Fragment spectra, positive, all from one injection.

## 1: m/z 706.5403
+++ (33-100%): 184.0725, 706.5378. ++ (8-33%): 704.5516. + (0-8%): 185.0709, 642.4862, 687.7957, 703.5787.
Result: Lipid PC 30:0 (C38H76NO8P, [M+H]+); chains and positions are not fixed. RT 49.4 min.
Fragment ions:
  184.0725 C5H15NO4P+
  706.5378 C38H77NO8P+ precursor

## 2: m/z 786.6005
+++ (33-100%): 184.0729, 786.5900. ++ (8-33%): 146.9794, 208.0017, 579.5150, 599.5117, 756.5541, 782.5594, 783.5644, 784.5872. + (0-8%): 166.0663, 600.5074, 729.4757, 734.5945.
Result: The ion is C44H85NO8P+. Likely class: Glycerophospholipids. RT 49.4 min.
Fragment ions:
  166.0663 C12H8N+
  184.0729 C5H15NO4P+
  579.5150 C33H72O5P+
  600.5074 C35H71NO4P+
  756.5541 C42H79NO8P+

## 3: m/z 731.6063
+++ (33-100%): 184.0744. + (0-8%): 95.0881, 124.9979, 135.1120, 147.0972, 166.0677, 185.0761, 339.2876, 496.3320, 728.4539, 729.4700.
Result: The ion is C41H84N2O6P+. Likely class: Sphingolipids. RT 45.7 min.

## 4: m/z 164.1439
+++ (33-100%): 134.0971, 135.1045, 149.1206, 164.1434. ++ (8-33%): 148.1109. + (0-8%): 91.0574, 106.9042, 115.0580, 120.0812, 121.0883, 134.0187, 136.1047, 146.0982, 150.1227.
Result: Ion C11H18N+, likely [M+H]+ of C11H17N; structure open. RT 46.9 min.
Fragment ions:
  120.0812 C8H10N+
  134.0971 C9H12N+
  148.1109 C10H14N+
  164.1434 C11H18N+ precursor

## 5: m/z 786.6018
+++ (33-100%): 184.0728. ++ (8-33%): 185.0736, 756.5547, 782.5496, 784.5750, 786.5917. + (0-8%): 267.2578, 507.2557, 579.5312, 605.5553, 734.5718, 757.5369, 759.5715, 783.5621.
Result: The ion is C44H85NO8P+. RT 49.4 min.
Fragment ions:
  184.0728 C5H15NO4P+
  605.5553 C39H73O4+
  734.5718 C40H81NO8P+
  756.5547 C42H79NO8P+

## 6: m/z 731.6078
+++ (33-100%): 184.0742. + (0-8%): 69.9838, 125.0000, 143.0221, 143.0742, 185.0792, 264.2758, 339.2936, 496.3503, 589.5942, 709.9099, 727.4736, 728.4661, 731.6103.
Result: The ion is C41H84N2O6P+. Likely class: Sphingolipids. RT 45.7 min.

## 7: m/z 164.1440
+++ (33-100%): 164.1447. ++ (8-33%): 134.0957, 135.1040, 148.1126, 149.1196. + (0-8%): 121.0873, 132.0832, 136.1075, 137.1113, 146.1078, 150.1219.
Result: Ion C11H18N+, likely [M+H]+ of C11H17N; structure open. RT 47.0 min.
Fragment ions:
  134.0957 C9H12N+
  148.1126 C10H14N+
  164.1447 C11H18N+ precursor

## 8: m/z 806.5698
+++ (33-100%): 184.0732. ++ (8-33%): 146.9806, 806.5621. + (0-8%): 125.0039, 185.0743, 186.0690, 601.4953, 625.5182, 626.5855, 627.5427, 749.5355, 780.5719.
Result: Ion C46H81NO8P+, likely [M+H]+ of C46H80NO8P; structure open. RT 46.9 min.
Fragment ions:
  184.0732 C5H15NO4P+
  806.5621 C46H81NO8P+ precursor

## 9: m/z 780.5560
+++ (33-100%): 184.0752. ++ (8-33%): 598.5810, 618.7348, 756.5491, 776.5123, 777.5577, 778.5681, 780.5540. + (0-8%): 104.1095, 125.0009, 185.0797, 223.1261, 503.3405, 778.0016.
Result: Ion C44H79NO8P+, likely [M+H]+ of C44H78NO8P; structure open. Likely class: Glycerophospholipids. RT 45.2 min.
Fragment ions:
  125.0009 C2H6O4P+
  780.5540 C44H79NO8P+ precursor

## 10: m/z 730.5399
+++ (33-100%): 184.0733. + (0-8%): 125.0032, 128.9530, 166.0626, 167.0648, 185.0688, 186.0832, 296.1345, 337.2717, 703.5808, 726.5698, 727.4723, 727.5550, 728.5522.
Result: Ion C40H77NO8P+, likely [M+H]+ of C40H76NO8P; structure open. Likely class: Glycerophospholipids. RT 45.3 min.
Fragment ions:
  184.0733 C5H15NO4P+

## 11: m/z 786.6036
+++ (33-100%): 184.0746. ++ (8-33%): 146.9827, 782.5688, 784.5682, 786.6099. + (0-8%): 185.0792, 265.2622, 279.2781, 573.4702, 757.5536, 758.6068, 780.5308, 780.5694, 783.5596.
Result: The ion is C44H85NO8P+. Likely class: Glycerophospholipids. RT 49.3 min.
Fragment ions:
  146.9827 C4H4O4P+
  758.6068 C43H85NO7P+
  786.6099 C44H85NO8P+ precursor

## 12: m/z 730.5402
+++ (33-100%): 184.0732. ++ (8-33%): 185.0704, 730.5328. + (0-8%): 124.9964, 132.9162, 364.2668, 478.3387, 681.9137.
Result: Ion C40H77NO8P+, likely [M+H]+ of C40H76NO8P; structure open. RT 44.4 min.
Fragment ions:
  184.0732 C5H15NO4P+
  730.5328 C40H77NO8P+ precursor

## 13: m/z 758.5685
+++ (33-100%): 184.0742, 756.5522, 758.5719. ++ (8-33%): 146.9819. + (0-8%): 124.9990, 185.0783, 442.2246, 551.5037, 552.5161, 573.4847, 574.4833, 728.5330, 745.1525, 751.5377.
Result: Ion C42H81NO8P+, likely [M+H]+ of C42H80NO8P; structure open. Likely class: Glycerophospholipids. RT 50.4 min.
Fragment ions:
  124.9990 C2H6O4P+
  551.5037 C35H67O4+
  573.4847 C37H65O4+
  574.4833 C36H64NO4+
  758.5719 C42H81NO8P+ precursor

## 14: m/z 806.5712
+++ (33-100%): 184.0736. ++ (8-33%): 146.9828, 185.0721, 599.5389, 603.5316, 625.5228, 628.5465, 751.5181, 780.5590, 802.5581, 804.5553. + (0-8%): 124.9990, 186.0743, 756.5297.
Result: Ion C46H81NO8P+, likely [M+H]+ of C46H80NO8P; structure open. Likely class: Glycerophospholipids. RT 47.9 min.
Fragment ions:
  124.9990 C2H6O4P+
  146.9828 C4H4O4P+
  184.0736 C5H15NO4P+
  186.0743 C8H12NO4+
  756.5297 C45H75NO6P+
  780.5590 C44H79NO8P+

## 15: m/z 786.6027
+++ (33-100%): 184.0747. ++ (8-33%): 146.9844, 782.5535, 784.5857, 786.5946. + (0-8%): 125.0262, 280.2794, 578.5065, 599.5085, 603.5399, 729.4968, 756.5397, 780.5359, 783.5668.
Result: The ion is C44H85NO8P+. Likely class: Glycerophospholipids. RT 49.9 min.
Fragment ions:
  146.9844 C4H4O4P+
  603.5399 C39H71O4+
  786.5946 C44H85NO8P+ precursor

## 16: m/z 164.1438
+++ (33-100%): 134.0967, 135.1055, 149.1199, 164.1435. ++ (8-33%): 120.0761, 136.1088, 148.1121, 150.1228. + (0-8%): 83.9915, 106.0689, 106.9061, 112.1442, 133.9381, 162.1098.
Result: Ion C11H18N+, likely [M+H]+ of C11H17N; structure open. RT 45.9 min.
Fragment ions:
  134.0967 C9H12N+
  148.1121 C10H14N+
  164.1435 C11H18N+ precursor

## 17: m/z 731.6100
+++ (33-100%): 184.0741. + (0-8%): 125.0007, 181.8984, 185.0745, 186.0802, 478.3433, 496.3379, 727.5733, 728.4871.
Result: The ion is C41H84N2O6P+. Likely class: Sphingolipids. RT 47.9 min.

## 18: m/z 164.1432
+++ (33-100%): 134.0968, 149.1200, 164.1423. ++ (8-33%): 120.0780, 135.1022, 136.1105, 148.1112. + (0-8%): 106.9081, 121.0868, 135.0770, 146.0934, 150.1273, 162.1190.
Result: Ion C11H18N+, likely [M+H]+ of C11H17N; structure open. RT 44.9 min.
Fragment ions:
  134.0968 C9H12N+
  136.1105 C9H14N+
  148.1112 C10H14N+
  150.1273 C10H16N+
  164.1423 C11H18N+ precursor

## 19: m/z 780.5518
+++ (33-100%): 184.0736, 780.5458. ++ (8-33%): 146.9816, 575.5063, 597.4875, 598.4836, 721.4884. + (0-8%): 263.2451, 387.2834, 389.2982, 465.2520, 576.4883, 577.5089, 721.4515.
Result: The ion is C42H80NNaO8P+. Likely class: Glycerophospholipids. This ion alone may not settle the call. RT 47.5 min.
Fragment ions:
  146.9816 C2H5NaO4P+
  780.5458 C42H80NNaO8P+ precursor

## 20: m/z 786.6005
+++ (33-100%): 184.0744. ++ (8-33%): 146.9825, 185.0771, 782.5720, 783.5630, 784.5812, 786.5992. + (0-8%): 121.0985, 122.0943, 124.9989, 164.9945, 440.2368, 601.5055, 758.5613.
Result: The ion is C44H85NO8P+. Likely class: Glycerophospholipids. RT 50.4 min.
Fragment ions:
  124.9989 C2H6O4P+
  146.9825 C4H4O4P+
  164.9945 C4H6O5P+
  440.2368 C19H39NO8P+
  758.5613 C42H81NO8P+
  786.5992 C44H85NO8P+ precursor

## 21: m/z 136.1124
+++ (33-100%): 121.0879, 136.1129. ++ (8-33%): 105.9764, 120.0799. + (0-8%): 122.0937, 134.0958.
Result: The ion is C9H14N+. RT 45.2 min.
Fragment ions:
  120.0799 C8H10N+
  136.1129 C9H14N+ precursor

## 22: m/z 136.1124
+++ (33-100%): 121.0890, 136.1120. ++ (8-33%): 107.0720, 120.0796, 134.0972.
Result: The ion is C9H14N+. RT 46.2 min.
Fragment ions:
  120.0796 C8H10N+
  136.1120 C9H14N+ precursor

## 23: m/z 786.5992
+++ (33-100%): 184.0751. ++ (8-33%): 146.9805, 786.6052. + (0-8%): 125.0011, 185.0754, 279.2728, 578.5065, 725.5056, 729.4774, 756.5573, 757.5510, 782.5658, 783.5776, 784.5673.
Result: The ion is C44H85NO8P+. RT 49.9 min.

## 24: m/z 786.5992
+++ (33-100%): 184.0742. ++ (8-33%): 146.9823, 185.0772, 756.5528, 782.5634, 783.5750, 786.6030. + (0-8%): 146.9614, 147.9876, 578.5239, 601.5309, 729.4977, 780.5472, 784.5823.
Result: The ion is C44H85NO8P+. Likely class: Glycerophospholipids. RT 49.2 min.
Fragment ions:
  578.5239 C33H73NO4P+
  756.5528 C42H79NO8P+
  786.6030 C44H85NO8P+ precursor

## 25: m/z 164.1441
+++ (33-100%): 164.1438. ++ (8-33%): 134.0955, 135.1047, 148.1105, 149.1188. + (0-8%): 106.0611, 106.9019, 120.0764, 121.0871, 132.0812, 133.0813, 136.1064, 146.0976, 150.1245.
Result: Ion C11H18N+, likely [M+H]+ of C11H17N; structure open. RT 49.1 min.
Fragment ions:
  134.0955 C9H12N+
  148.1105 C10H14N+
  164.1438 C11H18N+ precursor

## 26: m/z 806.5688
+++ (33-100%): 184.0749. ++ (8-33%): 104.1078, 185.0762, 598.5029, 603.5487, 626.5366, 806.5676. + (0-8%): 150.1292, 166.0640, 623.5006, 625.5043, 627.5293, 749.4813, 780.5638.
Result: Ion C46H81NO8P+, likely [M+H]+ of C46H80NO8P; structure open. Likely class: Glycerophospholipids. RT 47.7 min.
Fragment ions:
  104.1078 C5H14NO+
  150.1292 C10H16N+
  806.5676 C46H81NO8P+ precursor

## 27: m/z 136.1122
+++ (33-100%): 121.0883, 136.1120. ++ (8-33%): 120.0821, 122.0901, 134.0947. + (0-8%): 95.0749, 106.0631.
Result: The ion is C9H14N+. RT 45.7 min.
Fragment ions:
  120.0821 C8H10N+
  136.1120 C9H14N+ precursor

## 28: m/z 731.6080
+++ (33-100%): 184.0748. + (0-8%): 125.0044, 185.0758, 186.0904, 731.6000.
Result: The ion is C41H84N2O6P+. Likely class: Sphingolipids. RT 46.4 min.

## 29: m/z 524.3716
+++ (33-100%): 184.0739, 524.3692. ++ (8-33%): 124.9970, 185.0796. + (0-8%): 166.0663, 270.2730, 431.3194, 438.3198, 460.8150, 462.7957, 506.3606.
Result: The ion is C26H55NO7P+. Likely class: Glycerophospholipids. RT 45.7 min.

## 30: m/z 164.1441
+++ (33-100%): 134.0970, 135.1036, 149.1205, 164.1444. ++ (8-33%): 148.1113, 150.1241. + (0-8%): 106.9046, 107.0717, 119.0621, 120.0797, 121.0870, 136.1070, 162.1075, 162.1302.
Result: Ion C11H18N+, likely [M+H]+ of C11H17N; structure open. RT 51.7 min.
Fragment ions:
  120.0797 C8H10N+
  134.0970 C9H12N+
  148.1113 C10H14N+
  164.1444 C11H18N+ precursor

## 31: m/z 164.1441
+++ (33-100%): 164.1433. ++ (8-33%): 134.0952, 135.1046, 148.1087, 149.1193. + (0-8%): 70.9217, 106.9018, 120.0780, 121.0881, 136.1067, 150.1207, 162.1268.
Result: Ion C11H18N+, likely [M+H]+ of C11H17N; structure open. RT 49.0 min.
Fragment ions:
  134.0952 C9H12N+
  164.1433 C11H18N+ precursor

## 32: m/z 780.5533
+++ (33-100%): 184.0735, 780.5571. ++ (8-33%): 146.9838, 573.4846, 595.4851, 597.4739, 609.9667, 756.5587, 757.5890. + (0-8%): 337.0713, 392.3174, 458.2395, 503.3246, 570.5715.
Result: Lipid PC 36:5 (C44H78NO8P, [M+H]+); chains and positions are not fixed. RT 46.4 min.
Fragment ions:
  146.9838 C4H4O4P+
  184.0735 C5H15NO4P+
  392.3174 C24H42NO3+
  780.5571 C44H79NO8P+ precursor

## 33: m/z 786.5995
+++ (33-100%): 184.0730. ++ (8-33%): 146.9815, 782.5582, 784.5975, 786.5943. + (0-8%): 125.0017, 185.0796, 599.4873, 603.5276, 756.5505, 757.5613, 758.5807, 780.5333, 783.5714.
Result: The ion is C44H85NO8P+. Likely class: Glycerophospholipids. RT 49.1 min.
Fragment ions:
  125.0017 C2H6O4P+
  184.0730 C5H15NO4P+
  185.0796 C9H13O4+
  756.5505 C42H79NO8P+
  786.5943 C44H85NO8P+ precursor

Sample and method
Source: Homo sapiens
MS platform: maXis
Study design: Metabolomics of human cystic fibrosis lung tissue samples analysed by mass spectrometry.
Clinical group: cystic fibrosis
Material: lung tissue
Method: maXis instrument
Title: CysticFibrosis LungTissue
